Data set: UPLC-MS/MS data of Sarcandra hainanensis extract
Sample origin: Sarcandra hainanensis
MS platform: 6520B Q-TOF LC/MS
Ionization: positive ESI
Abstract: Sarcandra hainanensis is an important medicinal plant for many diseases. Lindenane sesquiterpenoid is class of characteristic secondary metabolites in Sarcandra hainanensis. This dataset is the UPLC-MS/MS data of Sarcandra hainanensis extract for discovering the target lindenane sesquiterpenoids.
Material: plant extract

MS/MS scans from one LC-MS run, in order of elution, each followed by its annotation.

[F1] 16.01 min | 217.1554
53.037	16
55.054	18	C4H7+
67.054	26	C5H7+
77.039	52	C6H5+
79.053	30	C6H7+
81.070	22	C6H9+
91.054	100	C7H7+
93.070	14	C7H9+
103.054	17	C8H7+
105.070	65	C8H9+
107.085	15	C8H11+
115.055	21
117.069	40	C9H9+
119.086	15	C9H11+ (loss of C6H10O)
128.060	40
129.069	39
130.074	25
131.084	30
141.068	40
142.078	19
145.094	17
200.102	14
The ion is C15H21O+. (p = 1.00)

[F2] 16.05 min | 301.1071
55.019	4
56.026	5
68.026	10
68.998	16	C3HO2+
70.042	8
77.038	2
80.026	4
84.021	6
98.036	6
103.054	14	C8H7+
124.015	15
126.030	4
131.049	4	C9H7O+
153.018	2
154.025	4
166.997	34
168.001	2
182.020	100
182.137	5
182.177	3
183.023	8
197.044	17	C9H9O5+
Ion C17H17O5+, likely [M+H]+ of C17H16O5; structure open. Class: Flavonoids. (p = 0.99)

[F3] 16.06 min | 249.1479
55.055	40	C4H7+
81.069	87	C6H9+
91.055	56	C7H7+
93.070	38	C7H9+
95.085	40	C7H11+
105.070	100	C8H9+
107.083	29
109.064	75	C7H9O+
119.084	47	C9H11+
121.067	35
128.061	31
129.070	48
131.084	39
133.099	31
142.077	48
143.084	67	C11H11+
145.100	52
147.114	29
157.100	52	C12H13+ (loss of C3H8O3)
161.094	29	C11H13O+ (loss of C4H8O2)
170.107	28
185.131	31	C14H17+ (loss of CH2O2 + H2O)
Ion C15H21O3+, likely [M+H]+ of C15H20O3; structure open. (p = 0.94)

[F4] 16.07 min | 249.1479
55.054	30	C4H7+
67.055	30	C5H7+
77.040	35
79.054	47	C6H7+
81.071	47	C6H9+
91.054	100	C7H7+
93.069	25	C7H9+
103.055	20	C8H7+
105.069	99	C8H9+
109.064	39	C7H9O+
115.054	23	C9H7+
117.069	33	C9H9+
119.084	35	C9H11+
128.061	52
129.068	48
131.084	22
141.070	41
142.077	49
143.083	42
155.085	32	C12H11+ (loss of C3H10O3)
156.090	27
157.099	22	C12H13+ (loss of C3H8O3)
Ion C15H21O3+, likely [M+H]+ of C15H20O3; structure open. (p = 0.96)

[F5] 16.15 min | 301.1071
55.019	4	C3H3O+
56.027	4
68.026	11
68.998	18	C3HO2+
70.041	8
80.026	5
84.020	7
96.020	2
98.036	6
103.054	15	C8H7+
124.015	15
126.030	4
131.048	4	C9H7O+
153.017	2
154.024	4
166.997	35
168.001	3
182.020	100
182.137	4
182.180	2
183.023	8
197.043	16	C9H9O5+
Ion C17H17O5+, likely [M+H]+ of C17H16O5; structure open. (p = 0.99)

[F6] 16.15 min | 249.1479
81.070	47	C6H9+
91.055	45	C7H7+
93.071	25	C7H9+
95.085	68	C7H11+
105.070	39	C8H9+
107.085	20	C8H11+
119.048	47	C8H7O+
119.083	45
129.068	19
131.084	38
133.100	36
137.059	88	C8H9O2+
143.084	58	C11H11+
145.101	38
151.076	22	C9H11O2+ (loss of C6H10O)
157.099	62	C12H13+ (loss of C3H8O3)
159.115	27	C12H15+ (loss of C3H6O3)
185.131	100	C14H17+ (loss of CH2O2 + H2O)
187.146	22	C14H19+ (loss of CH2O3)
203.143	20	C14H19O+ (loss of CH2O2)
213.126	71	C15H17O+ (loss of 2 H2O)
231.138	52	C15H19O2+ (loss of H2O)
The ion is C15H21O3+. (p = 1.00)

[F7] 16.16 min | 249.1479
55.055	20	C4H7+
67.054	22	C5H7+
79.055	19	C6H7+
81.070	45	C6H9+
91.054	100	C7H7+
93.071	26	C7H9+
95.085	50	C7H11+
105.070	61	C8H9+
117.069	19	C9H9+
119.048	33	C8H7O+
119.083	39
128.060	26
129.068	32
131.085	31
137.059	23	C8H9O2+
142.077	31
143.084	55	C11H11+
145.098	24
156.092	19
157.099	35	C12H13+ (loss of C3H8O3)
170.108	19
185.131	25	C14H17+ (loss of CH2O2 + H2O)
Ion C15H21O3+, likely [M+H]+ of C15H20O3; structure open. (p = 0.93)

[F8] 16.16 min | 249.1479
55.055	15	C4H7+
67.054	29	C5H7+
77.038	25	C6H5+
79.054	28	C6H7+
81.070	28	C6H9+
91.054	100	C7H7+
93.070	15	C7H9+
95.085	21	C7H11+
105.069	43	C8H9+
115.053	16	C9H7+
117.069	16	C9H9+
119.083	17	C9H11+
128.061	33
129.067	28
130.077	11
131.084	12
141.069	24
142.076	27
143.084	19	C11H11+
155.085	15	C12H11+ (loss of C3H10O3)
156.094	10
157.100	11	C12H13+ (loss of C3H8O3)
Ion C15H21O3+, likely [M+H]+ of C15H20O3; structure open. (p = 0.96)

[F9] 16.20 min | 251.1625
81.070	68	C6H9+
95.085	86	C7H11+
105.069	95	C8H9+
107.048	54	C7H7O+
107.084	73	C8H11+
119.084	96	C9H11+
131.085	71
133.098	79
137.059	79	C8H9O2+
138.063	69
145.100	75
147.113	82
149.096	100	C10H13O+
158.104	72
159.117	65	C12H15+ (loss of C3H8O3)
175.112	63	C12H15O+ (loss of C3H8O2)
186.135	74
187.148	84	C14H19+ (loss of CH2O2 + H2O)
191.141	99	C13H19O+ (loss of C2H4O2)
215.141	76	C15H19O+ (loss of 2 H2O)
232.141	64
233.150	57
Ion C15H23O3+, likely [M+H]+ of C15H22O3; structure open. (p = 0.92)

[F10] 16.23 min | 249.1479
67.054	17	C5H7+
81.070	37	C6H9+
91.055	47	C7H7+
93.070	32	C7H9+
95.085	63	C7H11+
105.070	38	C8H9+
107.086	21	C8H11+
119.048	48	C8H7O+
119.083	42
131.085	30
133.099	25
137.059	100	C8H9O2+
142.076	18
143.084	63	C11H11+
145.099	31
151.074	23	C9H11O2+ (loss of C6H10O)
157.100	61	C12H13+ (loss of C3H8O3)
159.116	17	C12H15+ (loss of C3H6O3)
185.131	91	C14H17+ (loss of CH2O2 + H2O)
187.147	17	C14H19+ (loss of CH2O3)
213.126	64	C15H17O+ (loss of 2 H2O)
231.137	51	C15H19O2+ (loss of H2O)
The ion is C15H21O3+. (p = 1.00)

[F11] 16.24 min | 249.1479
55.055	19	C4H7+
67.055	34	C5H7+
79.055	25	C6H7+
81.070	43	C6H9+
91.054	100	C7H7+
93.070	25	C7H9+
95.085	51	C7H11+
105.069	45	C8H9+
107.084	16	C8H11+
117.070	19	C9H9+
119.049	37	C8H7O+
119.083	37
128.061	30
129.068	33
131.084	27
137.058	18	C8H9O2+
141.069	17
142.077	25
143.084	51	C11H11+
145.100	22
157.100	35	C12H13+ (loss of C3H8O3)
185.129	22
Ion C15H21O3+, likely [M+H]+ of C15H20O3; structure open. Class: Prenol lipids. (p = 0.94)

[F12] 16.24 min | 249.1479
55.055	23	C4H7+
65.039	8	C5H5+
67.055	26	C5H7+
77.039	28	C6H5+
79.054	32	C6H7+
81.070	24	C6H9+
91.054	100	C7H7+
93.070	16	C7H9+
95.085	17	C7H11+
105.069	44	C8H9+
115.053	17	C9H7+
117.069	14	C9H9+
119.084	14	C9H11+
127.053	8	C10H7+
128.060	41
129.069	30
131.084	12
141.068	20
142.076	27
143.083	21
155.084	18	C12H11+ (loss of C3H10O3)
157.100	9	C12H13+ (loss of C3H8O3)
Ion C15H21O3+, likely [M+H]+ of C15H20O3; structure open. Class: Prenol lipids. (p = 0.96)

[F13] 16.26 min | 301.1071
55.017	5	C3H3O+
56.026	6
68.027	7
68.998	16	C3HO2+
70.042	6
79.055	4	C6H7+
80.027	4
84.020	7
91.054	3
96.020	4
98.036	7
103.055	16	C8H7+
109.028	3
124.014	16
126.030	4
131.048	4	C9H7O+
154.024	4
166.997	34
182.020	100
182.139	3
183.021	11
197.044	21	C9H9O5+
Ion C17H17O5+, likely [M+H]+ of C17H16O5; structure open. Class: Flavonoids. (p = 0.99)

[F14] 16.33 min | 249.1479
81.070	39	C6H9+
91.055	44	C7H7+
93.070	40	C7H9+
95.085	81	C7H11+
105.069	59	C8H9+
107.085	32	C8H11+
119.049	45	C8H7O+
119.083	60
129.068	27
131.084	46
133.098	32
137.059	89	C8H9O2+
143.084	74	C11H11+
145.100	48
151.077	26
157.100	69	C12H13+ (loss of C3H8O3)
159.115	27	C12H15+ (loss of C3H6O3)
175.108	25
185.131	100	C14H17+ (loss of CH2O2 + H2O)
187.147	23	C14H19+ (loss of CH2O3)
213.126	77	C15H17O+ (loss of 2 H2O)
231.137	65	C15H19O2+ (loss of H2O)
The ion is C15H21O3+. (p = 1.00)

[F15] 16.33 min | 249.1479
55.055	32	C4H7+
67.054	40	C5H7+
77.038	19	C6H5+
79.055	31	C6H7+
81.070	61	C6H9+
91.055	100	C7H7+
93.069	43	C7H9+
95.085	50	C7H11+
105.069	73	C8H9+
117.068	27	C9H9+
119.048	30	C8H7O+
119.085	49	C9H11+
128.061	35
129.069	37
131.085	38
133.098	23
137.059	19	C8H9O2+
142.077	42
143.085	56	C11H11+
145.099	27
157.100	48	C12H13+ (loss of C3H8O3)
185.131	22	C14H17+ (loss of CH2O2 + H2O)
Ion C15H21O3+, likely [M+H]+ of C15H20O3; structure open. Class: Prenol lipids. (p = 0.94)

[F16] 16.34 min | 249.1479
55.055	26	C4H7+
65.038	10	C5H5+
67.054	23	C5H7+
77.039	32	C6H5+
79.055	32	C6H7+
81.070	27	C6H9+
91.054	100	C7H7+
92.058	12
93.070	18	C7H9+
95.086	15	C7H11+
103.054	10	C8H7+
105.069	50	C8H9+
115.055	17	C9H7+
117.069	16	C9H9+
119.084	17	C9H11+
128.062	41
129.068	25
131.084	13
141.068	22
142.078	25
143.083	20
155.084	17	C12H11+ (loss of C3H10O3)
Ion C15H21O3+, likely [M+H]+ of C15H20O3; structure open. (p = 0.96)

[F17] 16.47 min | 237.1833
69.071	51	C5H9+
71.049	58	C4H7O+
81.072	54
91.056	68
93.070	51	C7H9+
95.085	55	C7H11+
99.044	31	C5H7O2+
105.070	62	C8H9+
107.086	63	C8H11+
109.100	41	C8H13+
119.086	100	C9H11+
121.064	36	C8H9O+
121.099	61
123.082	30
123.112	34
131.086	51
133.100	82
135.114	30
151.112	31	C10H15O+ (loss of C5H10O)
159.114	39
179.141	73	C12H19O+ (loss of C3H6O)
191.144	28
Ion C15H25O2+, likely [M+H]+ of C15H24O2; structure open. (p = 0.91)

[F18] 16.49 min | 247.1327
81.070	42	C6H9+
93.070	56	C7H9+
95.084	64	C7H11+
105.070	83	C8H9+
107.085	68	C8H11+
119.084	63	C9H11+
121.100	100
129.069	43
131.085	72
133.098	61
143.085	57	C11H11+
145.100	92
157.101	94	C12H13+ (loss of C3H6O3)
159.115	56	C12H15+ (loss of C3H4O3)
161.101	43
173.127	42
185.129	88
189.094	45
203.143	45	C14H19O+ (loss of CO2)
213.125	53
231.134	60
247.130	43	C15H19O3+ (precursor)
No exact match. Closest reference: Damsin, C=C1C(=O)OC2C1CCC(C)C1CCC(=O)C12C ([M+H]+ 249.1485), shifted by -2.0157 (-H2). Ion C15H19O3+, neutral C15H18O3. Reads as two fewer hydrogens (one more ring or double bond). Treat the relationship as a lead only.

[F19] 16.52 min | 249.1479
69.070	19	C5H9+
81.070	35	C6H9+
91.055	20	C7H7+
93.071	27	C7H9+
95.084	21	C7H11+
105.070	39	C8H9+
107.084	42	C8H11+
109.099	23	C8H13+
119.083	31
121.101	100
123.080	17	C8H11O+
131.083	26
133.100	31
143.085	22	C11H11+
145.101	40
147.115	29	C11H15+
151.075	18	C9H11O2+ (loss of C6H10O)
157.100	26	C12H13+ (loss of C3H8O3)
159.115	45	C12H15+ (loss of C3H6O3)
185.131	36	C14H17+ (loss of CH2O2 + H2O)
187.145	26
233.153	26
The ion is C15H21O3+. (p = 1.00)

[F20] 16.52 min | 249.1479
55.056	45
67.055	27	C5H7+
77.039	27	C6H5+
79.054	45	C6H7+
81.071	55	C6H9+
91.054	63	C7H7+
93.069	64	C7H9+
95.085	48	C7H11+
105.070	100	C8H9+
107.086	36	C8H11+
117.069	28	C9H9+
119.085	62	C9H11+
121.099	73
128.061	23
131.085	46
133.100	35
142.075	20
143.085	42	C11H11+
145.099	44
147.114	20
157.099	26	C12H13+ (loss of C3H8O3)
159.116	26	C12H15+ (loss of C3H6O3)
Ion C15H21O3+, likely [M+H]+ of C15H20O3; structure open. (p = 0.91)

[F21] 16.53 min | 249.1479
55.054	28	C4H7+
67.054	46	C5H7+
77.039	36	C6H5+
79.054	55	C6H7+
81.071	18	C6H9+
91.054	98	C7H7+
93.070	46	C7H9+
95.086	17	C7H11+
103.053	15	C8H7+
105.069	100	C8H9+
107.085	20	C8H11+
115.053	18	C9H7+
117.070	17	C9H9+
119.084	30	C9H11+
121.100	19
128.061	30
129.069	28
130.074	16
131.084	20
141.070	22
142.078	15
143.084	20	C11H11+
Ion C15H21O3+, likely [M+H]+ of C15H20O3; structure open. (p = 0.95)

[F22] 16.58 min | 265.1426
55.055	26	C4H7+
67.055	26	C5H7+
77.038	36	C6H5+
79.054	35	C6H7+
81.069	22	C6H9+
83.014	23	C4H3O2+
91.054	100	C7H7+
93.069	30	C7H9+
95.084	15	C7H11+
103.053	17	C8H7+
105.069	75	C8H9+
107.083	46
117.067	24
119.084	46	C9H11+
127.054	14	C10H7+
128.061	21
129.070	39
131.083	42
141.070	18	C11H9+
142.073	16
143.085	28	C11H11+
145.098	15
Ion C15H21O4+, likely [M+H]+ of C15H20O4; structure open. (p = 0.96).
Chance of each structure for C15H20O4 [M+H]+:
C=C1C(=O)OCC1CC=C(C)CC1CC(C)C(=O)O1 0.28
not listed 0.72

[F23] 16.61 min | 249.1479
81.071	10	C6H9+
93.070	12	C7H9+
95.085	10	C7H11+
105.070	22	C8H9+
107.085	13	C8H11+
109.099	8
119.084	13	C9H11+
121.101	100
122.105	13
123.116	9	C9H15+
131.085	8
133.102	10
143.084	8	C11H11+
145.100	15
147.114	8
157.100	8	C12H13+ (loss of C3H8O3)
159.115	11	C12H15+ (loss of C3H6O3)
175.146	8	C13H19+ (loss of C2H2O3)
185.132	14	C14H17+ (loss of CH2O2 + H2O)
189.125	11	C13H17O+ (loss of C2H4O2)
203.140	7
231.137	7	C15H19O2+ (loss of H2O)
Ion C15H21O3+, likely [M+H]+ of C15H20O3; structure open. (p = 0.86)

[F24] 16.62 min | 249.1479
55.055	22	C4H7+
67.054	19	C5H7+
77.040	12	C6H5+
79.055	29	C6H7+
81.069	22	C6H9+
91.054	40	C7H7+
93.070	38	C7H9+
95.086	19	C7H11+
105.069	100	C8H9+
107.085	30	C8H11+
109.101	13	C8H13+
117.070	11	C9H9+
119.085	39	C9H11+
121.100	92
128.060	11
131.086	16
133.099	15
142.075	11
143.084	20	C11H11+
145.100	17
156.093	11
170.109	11
Ion C15H21O3+, likely [M+H]+ of C15H20O3; structure open. (p = 0.92)

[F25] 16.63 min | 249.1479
55.055	21	C4H7+
67.054	21	C5H7+
77.039	40	C6H5+
79.054	55	C6H7+
81.070	19	C6H9+
91.055	61	C7H7+
93.069	33	C7H9+
95.085	11	C7H11+
103.054	15	C8H7+
105.070	100	C8H9+
106.073	13
107.085	19	C8H11+
117.069	15	C9H9+
119.084	28	C9H11+
121.101	21
128.060	16
129.069	14
131.083	15
141.069	14
142.078	12
155.083	13	C12H11+ (loss of C3H10O3)
156.092	11
Ion C15H21O3+, likely [M+H]+ of C15H20O3; structure open. Class: Prenol lipids. (p = 0.95)
